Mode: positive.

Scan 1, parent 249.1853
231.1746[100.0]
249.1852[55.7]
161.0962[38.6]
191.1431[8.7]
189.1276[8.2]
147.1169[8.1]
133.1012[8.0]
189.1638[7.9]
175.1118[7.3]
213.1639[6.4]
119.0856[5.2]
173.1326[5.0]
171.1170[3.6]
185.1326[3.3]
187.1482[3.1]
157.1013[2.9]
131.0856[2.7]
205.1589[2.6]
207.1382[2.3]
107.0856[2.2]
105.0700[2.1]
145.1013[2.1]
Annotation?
Ion C16H25O2+, likely [M+H]+ of C16H24O2; structure open. RT = 545 s.
Peaks:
- 249.1852: C16H25O2+ (precursor)
- 231.1746: C16H23O+ loss of H2O
- 213.1639: C16H21+ loss of 2 H2O
- 191.1431: C13H19O+ loss of C3H6O
- 189.1638: C14H21+ loss of C2H4O2
- 189.1276: C13H17O+ loss of C3H8O
- 175.1118: C12H15O+ loss of C4H10O
- 173.1326: C13H17+ loss of C3H8O2
- 161.0962: C11H13O+ loss of C5H12O
- 147.1169: C11H15+
- 119.0856: C9H11+
Candidates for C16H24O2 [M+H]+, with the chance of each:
- 0.13 CC1=C2CC3CC(CO)C(C)C2(CC1=O)C3(C)C
- 0.08 CCCC1CCC2=C(CCC3(C)C2=CCC3O)O1
- 0.04 CC1(C)CCCC2(C)C1=CC(=O)C1(C)OCCC21
- 0.75 other

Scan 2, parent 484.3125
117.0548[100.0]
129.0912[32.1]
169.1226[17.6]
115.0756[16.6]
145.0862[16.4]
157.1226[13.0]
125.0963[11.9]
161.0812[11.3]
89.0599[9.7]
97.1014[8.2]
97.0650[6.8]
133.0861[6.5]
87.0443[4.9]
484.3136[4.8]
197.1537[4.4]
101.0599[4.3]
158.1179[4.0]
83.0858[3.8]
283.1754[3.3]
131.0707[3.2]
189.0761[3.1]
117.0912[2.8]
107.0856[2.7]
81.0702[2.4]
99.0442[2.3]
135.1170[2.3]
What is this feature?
Best ion formula, uncertain: C22H46NO10+. RT = 546 s.
Peaks:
- 484.3136: C22H46NO10+ (precursor)
- 197.1537: C12H21O2+
- 169.1226: C10H17O2+
- 161.0812: C7H13O4+
- 157.1226: C9H17O2+
- 145.0862: C7H13O3+
- 129.0912: C7H13O2+
- 125.0963: C8H13O+
- 117.0548: C5H9O3+
- 115.0756: C6H11O2+
- 101.0599: C5H9O2+
- 97.1014: C7H13+
- 97.0650: C6H9O+
- 89.0599: C4H9O2+
- 87.0443: C4H7O2+

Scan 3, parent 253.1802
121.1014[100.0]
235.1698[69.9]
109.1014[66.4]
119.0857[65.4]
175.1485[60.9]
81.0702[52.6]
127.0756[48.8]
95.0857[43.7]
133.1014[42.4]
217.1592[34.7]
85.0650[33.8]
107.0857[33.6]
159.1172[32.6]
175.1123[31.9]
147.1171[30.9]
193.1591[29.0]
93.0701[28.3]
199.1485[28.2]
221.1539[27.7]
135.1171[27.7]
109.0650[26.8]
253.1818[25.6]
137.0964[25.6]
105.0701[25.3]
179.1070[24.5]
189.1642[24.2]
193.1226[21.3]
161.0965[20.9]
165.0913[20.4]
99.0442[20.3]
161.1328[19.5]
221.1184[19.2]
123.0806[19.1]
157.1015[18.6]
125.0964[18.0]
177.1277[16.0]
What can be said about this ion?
Ion C15H25O3+, likely [M+H]+ of C15H24O3; structure open. RT = 546 s.
Peaks:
- 253.1818: C15H25O3+ (precursor)
- 235.1698: C15H23O2+ loss of H2O
- 221.1539: C14H21O2+ loss of CH4O
- 217.1592: C15H21O+ loss of 2 H2O
- 199.1485: C15H19+ loss of 3 H2O
- 193.1591: C13H21O+ loss of C2H4O2
- 193.1226: C12H17O2+ loss of C3H8O
- 189.1642: C14H21+ loss of CH2O2 + H2O
- 179.1070: C11H15O2+ loss of C4H10O
- 177.1277: C12H17O+ loss of C3H8O2
- 175.1485: C13H19+ loss of C2H6O3
- 175.1123: C12H15O+ loss of C3H10O2
- 165.0913: C10H13O2+ loss of C5H12O
- 161.1328: C12H17+ loss of C3H8O3
- 159.1172: C12H15+ loss of C3H10O3
- 157.1015: C12H13+ loss of C3H12O3
- 147.1171: C11H15+
- 137.0964: C9H13O+
- 135.1171: C10H15+
- 127.0756: C7H11O2+
- 125.0964: C8H13O+
- 123.0806: C8H11O+
- 121.1014: C9H13+
- 119.0857: C9H11+
- 109.1014: C8H13+
- 109.0650: C7H9O+
- 107.0857: C8H11+
- 105.0701: C8H9+
- 99.0442: C5H7O2+
- 95.0857: C7H11+
- 93.0701: C7H9+
- 85.0650: C5H9O+
- 81.0702: C6H9+
Candidates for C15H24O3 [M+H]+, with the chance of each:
- 0.15 tricinonoic acid, C=C(C=CC(CCC(C)=O)C(C)C)CCC(=O)O
- 0.08 7-methylidene-10-oxo-4-propan-2-ylundec-5-enoic acid, C=C(C=CC(CCC(=O)O)C(C)C)CCC(C)=O
- 0.77 other

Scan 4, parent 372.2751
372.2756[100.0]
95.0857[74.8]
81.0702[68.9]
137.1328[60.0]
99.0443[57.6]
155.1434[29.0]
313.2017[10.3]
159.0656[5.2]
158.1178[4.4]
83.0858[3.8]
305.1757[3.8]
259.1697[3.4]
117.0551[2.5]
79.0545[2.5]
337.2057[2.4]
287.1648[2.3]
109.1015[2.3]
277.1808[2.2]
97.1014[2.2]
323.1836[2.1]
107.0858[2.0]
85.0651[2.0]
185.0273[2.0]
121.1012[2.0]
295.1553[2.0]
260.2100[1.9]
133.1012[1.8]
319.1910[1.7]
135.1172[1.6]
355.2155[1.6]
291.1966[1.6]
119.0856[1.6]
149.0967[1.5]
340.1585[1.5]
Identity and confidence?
The ion is C20H38NO5+. RT = 547 s.
Peaks:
- 372.2756: C20H38NO5+ (precursor)
- 313.2017: C17H29O5+ loss of C3H9N
- 259.1697: C17H23O2+
- 159.0656: C7H11O4+
- 158.1178: C8H16NO2+
- 155.1434: C10H19O+
- 137.1328: C10H17+
- 99.0443: C5H7O2+
- 95.0857: C7H11+
- 83.0858: C6H11+
- 81.0702: C6H9+

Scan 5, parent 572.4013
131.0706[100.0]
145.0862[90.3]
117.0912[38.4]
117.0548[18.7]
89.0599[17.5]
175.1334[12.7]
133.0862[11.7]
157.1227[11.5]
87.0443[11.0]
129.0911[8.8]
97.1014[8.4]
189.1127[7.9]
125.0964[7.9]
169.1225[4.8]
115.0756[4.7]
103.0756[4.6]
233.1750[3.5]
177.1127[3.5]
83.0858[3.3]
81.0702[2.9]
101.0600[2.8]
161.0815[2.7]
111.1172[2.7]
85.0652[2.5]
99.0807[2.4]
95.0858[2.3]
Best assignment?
Ion C27H58NO11+, likely [M+NH4]+ of C27H54O11; structure open. RT = 547 s.
Peaks:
- 189.1127: C9H17O4+
- 175.1334: C9H19O3+
- 169.1225: C10H17O2+
- 157.1227: C9H17O2+
- 145.0862: C7H13O3+
- 131.0706: C6H11O3+
- 129.0911: C7H13O2+
- 125.0964: C8H13O+
- 117.0912: C6H13O2+
- 117.0548: C5H9O3+
- 115.0756: C6H11O2+
- 103.0756: C5H11O2+
- 97.1014: C7H13+
- 89.0599: C4H9O2+
- 87.0443: C4H7O2+

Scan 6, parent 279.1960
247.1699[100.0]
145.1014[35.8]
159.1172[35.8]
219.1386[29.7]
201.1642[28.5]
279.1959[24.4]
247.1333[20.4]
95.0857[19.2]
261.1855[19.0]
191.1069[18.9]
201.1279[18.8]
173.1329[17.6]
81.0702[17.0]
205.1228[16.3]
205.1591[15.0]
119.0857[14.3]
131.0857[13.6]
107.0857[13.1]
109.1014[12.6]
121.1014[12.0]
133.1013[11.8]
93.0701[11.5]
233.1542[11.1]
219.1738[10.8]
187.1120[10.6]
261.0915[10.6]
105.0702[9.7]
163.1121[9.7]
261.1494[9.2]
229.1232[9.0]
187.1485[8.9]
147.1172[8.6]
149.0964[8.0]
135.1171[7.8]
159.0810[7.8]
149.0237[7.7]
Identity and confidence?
The ion is C17H27O3+. RT = 549 s.
Peaks:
- 279.1959: C17H27O3+ (precursor)
- 261.1855: C17H25O2+ loss of H2O
- 247.1699: C16H23O2+ loss of CH4O
- 233.1542: C15H21O2+ loss of C2H6O
- 219.1738: C15H23O+ loss of C2H4O2
- 219.1386: C14H19O2+ loss of C3H8O
- 205.1591: C14H21O+ loss of C3H6O2
- 205.1228: C13H17O2+ loss of C4H10O
- 201.1642: C15H21+ loss of C2H6O3
- 201.1279: C14H17O+ loss of C3H10O2
- 191.1069: C12H15O2+ loss of C5H12O
- 187.1485: C14H19+ loss of C3H8O3
- 173.1329: C13H17+
- 163.1121: C11H15O+
- 159.1172: C12H15+
- 149.0964: C10H13O+
- 147.1172: C11H15+
- 145.1014: C11H13+
- 135.1171: C10H15+
- 131.0857: C10H11+
- 121.1014: C9H13+
- 119.0857: C9H11+
- 109.1014: C8H13+
- 107.0857: C8H11+
- 105.0702: C8H9+
- 95.0857: C7H11+
- 93.0701: C7H9+
- 81.0702: C6H9+

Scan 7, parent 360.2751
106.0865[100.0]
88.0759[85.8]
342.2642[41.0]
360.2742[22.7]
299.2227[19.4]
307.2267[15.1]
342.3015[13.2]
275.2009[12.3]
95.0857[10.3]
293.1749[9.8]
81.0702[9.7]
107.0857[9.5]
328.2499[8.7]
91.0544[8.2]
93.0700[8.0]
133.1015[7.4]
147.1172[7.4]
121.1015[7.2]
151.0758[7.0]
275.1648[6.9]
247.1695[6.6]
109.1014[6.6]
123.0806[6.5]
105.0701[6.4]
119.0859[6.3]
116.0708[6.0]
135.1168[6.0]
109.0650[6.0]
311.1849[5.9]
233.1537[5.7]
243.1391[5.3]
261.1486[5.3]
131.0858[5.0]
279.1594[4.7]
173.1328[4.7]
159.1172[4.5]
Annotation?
Ion C19H38NO5+, likely [M+H]+ of C19H37NO5; structure open. RT = 550 s.
Peaks:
- 360.2742: C19H38NO5+ (precursor)
- 342.2642: C19H36NO4+ loss of H2O
- 307.2267: C19H31O3+ loss of 2 H2O + NH3
- 299.2227: C17H31O4+ loss of C2H7NO
- 275.2009: C18H27O2+ loss of CH11NO3
- 247.1695: C16H23O2+
- 173.1328: C13H17+
- 159.1172: C12H15+
- 151.0758: C9H11O2+
- 147.1172: C11H15+
- 135.1168: C10H15+
- 131.0858: C10H11+
- 123.0806: C8H11O+
- 121.1015: C9H13+
- 119.0859: C9H11+
- 116.0708: C5H10NO2+
- 109.1014: C8H13+
- 109.0650: C7H9O+
- 107.0857: C8H11+
- 106.0865: C4H12NO2+
- 105.0701: C8H9+
- 95.0857: C7H11+
- 93.0700: C7H9+
- 91.0544: C7H7+
- 88.0759: C4H10NO+
- 81.0702: C6H9+

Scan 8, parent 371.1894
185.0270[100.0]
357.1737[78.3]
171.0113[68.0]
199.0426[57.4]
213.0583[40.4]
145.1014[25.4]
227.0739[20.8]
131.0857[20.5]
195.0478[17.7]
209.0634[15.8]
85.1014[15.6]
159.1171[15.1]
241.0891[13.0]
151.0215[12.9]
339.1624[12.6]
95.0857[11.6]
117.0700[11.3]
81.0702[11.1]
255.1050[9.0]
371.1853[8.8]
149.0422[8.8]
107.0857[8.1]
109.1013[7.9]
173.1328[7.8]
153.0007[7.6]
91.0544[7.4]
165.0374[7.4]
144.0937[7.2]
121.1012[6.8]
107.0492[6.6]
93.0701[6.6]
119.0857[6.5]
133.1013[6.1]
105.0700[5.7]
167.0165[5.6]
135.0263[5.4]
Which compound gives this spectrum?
Ion C19H31O5S+, likely [M+H]+ of C19H30O5S; structure open. RT = 550 s.
Peaks:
- 371.1853: C19H31O5S+ (precursor)
- 357.1737: C18H29O5S+ loss of CH2
- 339.1624: C18H27O4S+ loss of CH4O
- 255.1050: C13H19O3S+
- 241.0891: C12H17O3S+
- 227.0739: C11H15O3S+
- 213.0583: C10H13O3S+
- 209.0634: C11H13O2S+
- 199.0426: C9H11O3S+
- 195.0478: C10H11O2S+
- 185.0270: C8H9O3S+
- 173.1328: C13H17+
- 171.0113: C7H7O3S+
- 167.0165: C8H7O2S+
- 165.0374: C9H9OS+
- 159.1171: C12H15+
- 153.0007: C7H5O2S+
- 151.0215: C8H7OS+
- 149.0422: C9H9S+
- 145.1014: C11H13+
- 135.0263: C8H7S+
- 131.0857: C10H11+
- 121.1012: C9H13+
- 119.0857: C9H11+
- 117.0700: C9H9+
- 109.1013: C8H13+
- 107.0857: C8H11+
- 107.0492: C7H7O+
- 105.0700: C8H9+
- 95.0857: C7H11+
- 93.0701: C7H9+
- 91.0544: C7H7+
- 85.1014: C6H13+
- 81.0702: C6H9+

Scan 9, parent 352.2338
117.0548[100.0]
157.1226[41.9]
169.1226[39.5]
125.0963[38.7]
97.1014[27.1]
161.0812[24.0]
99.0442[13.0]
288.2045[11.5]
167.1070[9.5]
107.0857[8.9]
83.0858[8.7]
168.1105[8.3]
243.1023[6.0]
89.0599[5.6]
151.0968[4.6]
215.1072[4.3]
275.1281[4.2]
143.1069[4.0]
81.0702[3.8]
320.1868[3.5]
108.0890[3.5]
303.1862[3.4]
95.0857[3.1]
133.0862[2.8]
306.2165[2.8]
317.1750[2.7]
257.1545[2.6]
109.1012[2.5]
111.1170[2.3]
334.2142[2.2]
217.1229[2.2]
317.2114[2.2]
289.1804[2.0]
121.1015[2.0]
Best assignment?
Ion C16H34NO7+, likely [M+NH4]+ of C16H30O7; structure open. RT = 550 s.
Peaks:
- 169.1226: C10H17O2+
- 167.1070: C10H15O2+
- 161.0812: C7H13O4+
- 157.1226: C9H17O2+
- 151.0968: C6H15O4+
- 143.1069: C8H15O2+
- 125.0963: C8H13O+
- 117.0548: C5H9O3+
- 107.0857: C8H11+
- 99.0442: C5H7O2+
- 97.1014: C7H13+
- 89.0599: C4H9O2+
- 83.0858: C6H11+

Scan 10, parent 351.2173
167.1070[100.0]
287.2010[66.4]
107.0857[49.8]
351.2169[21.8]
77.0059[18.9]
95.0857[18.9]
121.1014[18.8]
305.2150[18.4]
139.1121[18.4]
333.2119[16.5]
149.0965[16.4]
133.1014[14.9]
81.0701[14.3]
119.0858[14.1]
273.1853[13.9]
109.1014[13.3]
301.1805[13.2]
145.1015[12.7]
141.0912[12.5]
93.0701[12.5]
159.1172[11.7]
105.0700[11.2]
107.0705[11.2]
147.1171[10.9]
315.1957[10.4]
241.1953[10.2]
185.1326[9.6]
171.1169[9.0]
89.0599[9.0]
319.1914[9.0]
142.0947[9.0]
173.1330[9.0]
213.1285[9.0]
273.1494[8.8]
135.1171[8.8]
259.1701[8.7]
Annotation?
Ion C20H31O5+, likely [M+H]+ of C20H30O5; structure open. RT = 552 s.
Peaks:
- 351.2169: C20H31O5+ (precursor)
- 319.1914: C19H27O4+ loss of CH4O
- 315.1957: C20H27O3+ loss of 2 H2O
- 301.1805: C19H25O3+ loss of CH6O2
- 287.2010: C19H27O2+ loss of CH2O2 + H2O
- 273.1853: C18H25O2+ loss of C2H6O3
- 273.1494: C17H21O3+ loss of C3H10O2
- 259.1701: C17H23O2+ loss of C3H8O3
- 241.1953: C18H25+
- 185.1326: C14H17+
- 173.1330: C13H17+
- 171.1169: C13H15+
- 167.1070: C10H15O2+
- 159.1172: C12H15+
- 149.0965: C10H13O+
- 147.1171: C11H15+
- 145.1015: C11H13+
- 141.0912: C8H13O2+
- 139.1121: C9H15O+
- 135.1171: C10H15+
- 121.1014: C9H13+
- 119.0858: C9H11+
- 109.1014: C8H13+
- 107.0857: C8H11+
- 107.0705: C4H11O3+
- 105.0700: C8H9+
- 95.0857: C7H11+
- 93.0701: C7H9+
- 81.0701: C6H9+

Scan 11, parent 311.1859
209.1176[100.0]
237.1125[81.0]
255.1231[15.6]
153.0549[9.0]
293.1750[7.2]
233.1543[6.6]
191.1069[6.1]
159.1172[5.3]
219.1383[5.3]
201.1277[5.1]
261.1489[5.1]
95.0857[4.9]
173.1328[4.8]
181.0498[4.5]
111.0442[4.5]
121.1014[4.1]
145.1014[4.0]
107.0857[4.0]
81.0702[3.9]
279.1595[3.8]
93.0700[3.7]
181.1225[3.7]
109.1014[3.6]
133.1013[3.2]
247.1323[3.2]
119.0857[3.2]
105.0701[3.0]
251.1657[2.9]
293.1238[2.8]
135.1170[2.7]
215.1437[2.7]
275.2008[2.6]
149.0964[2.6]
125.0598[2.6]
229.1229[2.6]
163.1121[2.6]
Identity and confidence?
Best ion formula, uncertain: C17H27O5+. RT = 554 s.
Peaks:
- 293.1750: C17H25O4+ loss of H2O
- 261.1489: C16H21O3+ loss of CH6O2
- 255.1231: C13H19O5+ loss of C4H8
- 237.1125: C13H17O4+ loss of C4H10O
- 233.1543: C15H21O2+ loss of C2H6O3
- 219.1383: C14H19O2+ loss of C3H8O3
- 209.1176: C12H17O3+
- 201.1277: C14H17O+
- 191.1069: C12H15O2+
- 181.0498: C9H9O4+
- 173.1328: C13H17+
- 159.1172: C12H15+
- 153.0549: C8H9O3+
- 121.1014: C9H13+
- 111.0442: C6H7O2+
- 95.0857: C7H11+

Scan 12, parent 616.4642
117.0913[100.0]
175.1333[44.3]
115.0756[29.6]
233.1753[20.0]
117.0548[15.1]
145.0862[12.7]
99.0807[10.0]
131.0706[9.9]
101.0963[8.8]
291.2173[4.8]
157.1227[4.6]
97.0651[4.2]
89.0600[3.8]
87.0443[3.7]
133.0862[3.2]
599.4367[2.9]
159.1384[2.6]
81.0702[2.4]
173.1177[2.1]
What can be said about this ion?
PPG (10), CC(O)COC(C)COC(C)COC(C)COC(C)COC(C)COC(C)COC(C)COC(C)COC(C)CO or a close isomer (C30H62O11, [M+NH4]+). Class: Organooxygen compounds. RT = 554 s.
Peaks:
- 291.2173: C15H31O5+
- 233.1753: C12H25O4+
- 175.1333: C9H19O3+
- 157.1227: C9H17O2+
- 145.0862: C7H13O3+
- 131.0706: C6H11O3+
- 117.0913: C6H13O2+
- 117.0548: C5H9O3+
- 115.0756: C6H11O2+
- 101.0963: C6H13O+
- 99.0807: C6H11O+
- 97.0651: C6H9O+
Candidates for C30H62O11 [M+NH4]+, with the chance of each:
- 0.47 PPG (10), CC(O)COC(C)COC(C)COC(C)COC(C)COC(C)COC(C)COC(C)COC(C)COC(C)CO
- 0.10 CC(O)COC(C)COC(C)COC(C)COC(C)COCC(C)OCC(C)OCC(C)OCC(C)OCC(C)O
- 0.43 other

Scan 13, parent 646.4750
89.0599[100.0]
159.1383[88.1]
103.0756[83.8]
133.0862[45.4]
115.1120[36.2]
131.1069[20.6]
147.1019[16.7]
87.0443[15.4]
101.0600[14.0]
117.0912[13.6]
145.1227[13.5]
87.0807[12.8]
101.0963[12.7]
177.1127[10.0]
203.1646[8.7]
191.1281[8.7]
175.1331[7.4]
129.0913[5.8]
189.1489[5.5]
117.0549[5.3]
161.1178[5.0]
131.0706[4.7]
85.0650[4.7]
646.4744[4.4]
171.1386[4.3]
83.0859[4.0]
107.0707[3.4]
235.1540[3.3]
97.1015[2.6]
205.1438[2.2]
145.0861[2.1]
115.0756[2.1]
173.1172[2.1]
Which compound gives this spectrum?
Ion C31H68NO12+, likely [M+NH4]+ of C31H64O12; structure open. RT = 555 s.
Peaks:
- 646.4744: C31H68NO12+ (precursor)
- 203.1646: C11H23O3+
- 191.1281: C9H19O4+
- 189.1489: C10H21O3+
- 177.1127: C8H17O4+
- 175.1331: C9H19O3+
- 171.1386: C10H19O2+
- 161.1178: C8H17O3+
- 159.1383: C9H19O2+
- 147.1019: C7H15O3+
- 145.1227: C8H17O2+
- 131.1069: C7H15O2+
- 131.0706: C6H11O3+
- 129.0913: C7H13O2+
- 117.0912: C6H13O2+
- 117.0549: C5H9O3+
- 115.1120: C7H15O+
- 103.0756: C5H11O2+
- 101.0963: C6H13O+
- 101.0600: C5H9O2+
- 89.0599: C4H9O2+
- 87.0807: C5H11O+
- 87.0443: C4H7O2+
- 85.0650: C5H9O+
- 83.0859: C6H11+

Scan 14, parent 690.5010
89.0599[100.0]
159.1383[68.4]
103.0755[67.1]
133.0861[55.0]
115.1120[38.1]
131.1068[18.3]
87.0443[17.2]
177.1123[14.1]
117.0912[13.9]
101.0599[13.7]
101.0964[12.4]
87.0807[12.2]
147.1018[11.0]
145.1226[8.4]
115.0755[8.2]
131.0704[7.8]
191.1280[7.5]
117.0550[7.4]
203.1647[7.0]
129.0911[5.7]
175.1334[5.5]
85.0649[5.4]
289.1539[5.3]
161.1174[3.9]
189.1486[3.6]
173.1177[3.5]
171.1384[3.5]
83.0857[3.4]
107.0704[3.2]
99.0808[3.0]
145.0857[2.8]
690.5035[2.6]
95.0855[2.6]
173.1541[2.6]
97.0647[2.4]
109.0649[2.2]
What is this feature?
Ion C33H72NO13+, likely [M+NH4]+ of C33H68O13; structure open. RT = 556 s.
Peaks:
- 690.5035: C33H72NO13+ (precursor)
- 203.1647: C11H23O3+
- 191.1280: C9H19O4+
- 177.1123: C8H17O4+
- 175.1334: C9H19O3+
- 159.1383: C9H19O2+
- 147.1018: C7H15O3+
- 145.1226: C8H17O2+
- 131.1068: C7H15O2+
- 131.0704: C6H11O3+
- 129.0911: C7H13O2+
- 117.0912: C6H13O2+
- 117.0550: C5H9O3+
- 115.1120: C7H15O+
- 115.0755: C6H11O2+
- 103.0755: C5H11O2+
- 101.0964: C6H13O+
- 101.0599: C5H9O2+
- 89.0599: C4H9O2+
- 87.0807: C5H11O+
- 87.0443: C4H7O2+
- 85.0649: C5H9O+

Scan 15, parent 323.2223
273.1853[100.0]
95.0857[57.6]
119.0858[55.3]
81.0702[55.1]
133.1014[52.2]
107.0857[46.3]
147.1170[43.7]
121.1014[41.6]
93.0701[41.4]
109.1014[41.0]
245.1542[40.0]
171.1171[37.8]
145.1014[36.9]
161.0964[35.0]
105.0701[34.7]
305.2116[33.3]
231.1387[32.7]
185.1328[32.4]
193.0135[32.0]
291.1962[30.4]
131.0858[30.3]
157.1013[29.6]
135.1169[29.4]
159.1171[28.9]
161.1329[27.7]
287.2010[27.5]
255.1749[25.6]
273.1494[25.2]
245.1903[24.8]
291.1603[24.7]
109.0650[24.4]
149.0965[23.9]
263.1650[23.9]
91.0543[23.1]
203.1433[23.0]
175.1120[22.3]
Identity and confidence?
The ion is C19H31O4+. RT = 557 s.
Peaks:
- 305.2116: C19H29O3+ loss of H2O
- 291.1962: C18H27O3+ loss of CH4O
- 287.2010: C19H27O2+ loss of 2 H2O
- 273.1853: C18H25O2+ loss of CH6O2
- 263.1650: C16H23O3+ loss of C3H8O
- 255.1749: C18H23O+ loss of CH8O3
- 245.1903: C17H25O+ loss of C2H6O3
- 245.1542: C16H21O2+ loss of C3H10O2
- 203.1433: C14H19O+
- 175.1120: C12H15O+
- 171.1171: C13H15+
- 161.1329: C12H17+
- 161.0964: C11H13O+
- 159.1171: C12H15+
- 157.1013: C12H13+
- 149.0965: C10H13O+
- 147.1170: C11H15+
- 145.1014: C11H13+
- 135.1169: C10H15+
- 131.0858: C10H11+
- 121.1014: C9H13+
- 119.0858: C9H11+
- 109.1014: C8H13+
- 109.0650: C7H9O+
- 107.0857: C8H11+
- 105.0701: C8H9+
- 95.0857: C7H11+
- 93.0701: C7H9+
- 91.0543: C7H7+
- 81.0702: C6H9+

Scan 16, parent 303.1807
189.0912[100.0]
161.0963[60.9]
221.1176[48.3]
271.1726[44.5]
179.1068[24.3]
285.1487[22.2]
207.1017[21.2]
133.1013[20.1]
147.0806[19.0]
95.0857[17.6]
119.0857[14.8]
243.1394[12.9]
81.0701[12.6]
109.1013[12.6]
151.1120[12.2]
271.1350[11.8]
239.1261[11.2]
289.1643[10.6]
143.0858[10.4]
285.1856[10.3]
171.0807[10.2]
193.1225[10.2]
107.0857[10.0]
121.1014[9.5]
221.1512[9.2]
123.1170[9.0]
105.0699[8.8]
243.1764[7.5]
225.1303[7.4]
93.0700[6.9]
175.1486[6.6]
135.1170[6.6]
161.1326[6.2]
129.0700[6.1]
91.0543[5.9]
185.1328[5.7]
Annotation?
Ion C15H27O6+, likely [M+H]+ of C15H26O6; structure open. RT = 557 s.
Peaks:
- 289.1643: C14H25O6+ loss of CH2
- 221.1176: C13H17O3+ loss of C2H10O3
- 207.1017: C12H15O3+ loss of C3H12O3
- 193.1225: C12H17O2+
- 189.0912: C12H13O2+
- 185.1328: C14H17+
- 175.1486: C13H19+
- 171.0807: C12H11O+
- 161.1326: C12H17+
- 161.0963: C11H13O+
- 151.1120: C10H15O+
- 147.0806: C10H11O+
- 143.0858: C11H11+
- 135.1170: C10H15+
- 129.0700: C10H9+
- 123.1170: C9H15+
- 121.1014: C9H13+
- 119.0857: C9H11+
- 109.1013: C8H13+
- 107.0857: C8H11+
- 105.0699: C8H9+
- 95.0857: C7H11+
- 93.0700: C7H9+
- 91.0543: C7H7+
- 81.0701: C6H9+

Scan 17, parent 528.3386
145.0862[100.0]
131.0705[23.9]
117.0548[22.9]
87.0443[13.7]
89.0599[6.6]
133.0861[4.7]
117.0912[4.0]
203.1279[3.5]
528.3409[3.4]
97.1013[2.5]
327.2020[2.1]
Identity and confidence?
Ion C24H50NO11+, likely [M+NH4]+ of C24H46O11; structure open. RT = 557 s.
Peaks:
- 528.3409: C24H50NO11+ (precursor)
- 145.0862: C7H13O3+
- 131.0705: C6H11O3+
- 117.0548: C5H9O3+
- 89.0599: C4H9O2+
- 87.0443: C4H7O2+
Candidates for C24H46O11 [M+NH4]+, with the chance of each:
- 0.13 C=CCOCCOCCOCCOCCOCCOCCOCCOCCOCCC(=O)OCC
- 0.12 CCOC(=O)CCOCCOCCOCCOCCOCCOCCOCCOC1CCCCO1
- 0.75 other

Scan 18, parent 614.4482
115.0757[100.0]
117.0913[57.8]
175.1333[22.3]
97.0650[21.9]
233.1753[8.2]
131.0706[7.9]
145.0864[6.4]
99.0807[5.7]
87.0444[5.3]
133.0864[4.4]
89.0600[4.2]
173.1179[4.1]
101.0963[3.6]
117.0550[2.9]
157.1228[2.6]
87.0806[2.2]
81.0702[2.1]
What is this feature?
Ion C30H64NO11+, likely [M+NH4]+ of C30H60O11; structure open. RT = 559 s.
Peaks:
- 233.1753: C12H25O4+
- 175.1333: C9H19O3+
- 173.1179: C9H17O3+
- 145.0864: C7H13O3+
- 131.0706: C6H11O3+
- 117.0913: C6H13O2+
- 115.0757: C6H11O2+
- 99.0807: C6H11O+
- 97.0650: C6H9O+
- 89.0600: C4H9O2+
- 87.0444: C4H7O2+
Candidates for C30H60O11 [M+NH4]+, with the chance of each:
- 0.14 CC(O)COC(C)COC(C)COC(C)COC(C)COC(C)COC(C)COC(C)COC(C)COCC1CO1 (in silico)
- 0.03 CC(CO)OCC(C)OCC(C)OCC(C)OCC(C)OCC(C)OCC(C)OCC(C)OCC(C)OCC1CO1 (in silico)
- 0.83 other

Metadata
Source given for the study: environmental samples
Instrument: Q Exactive
Study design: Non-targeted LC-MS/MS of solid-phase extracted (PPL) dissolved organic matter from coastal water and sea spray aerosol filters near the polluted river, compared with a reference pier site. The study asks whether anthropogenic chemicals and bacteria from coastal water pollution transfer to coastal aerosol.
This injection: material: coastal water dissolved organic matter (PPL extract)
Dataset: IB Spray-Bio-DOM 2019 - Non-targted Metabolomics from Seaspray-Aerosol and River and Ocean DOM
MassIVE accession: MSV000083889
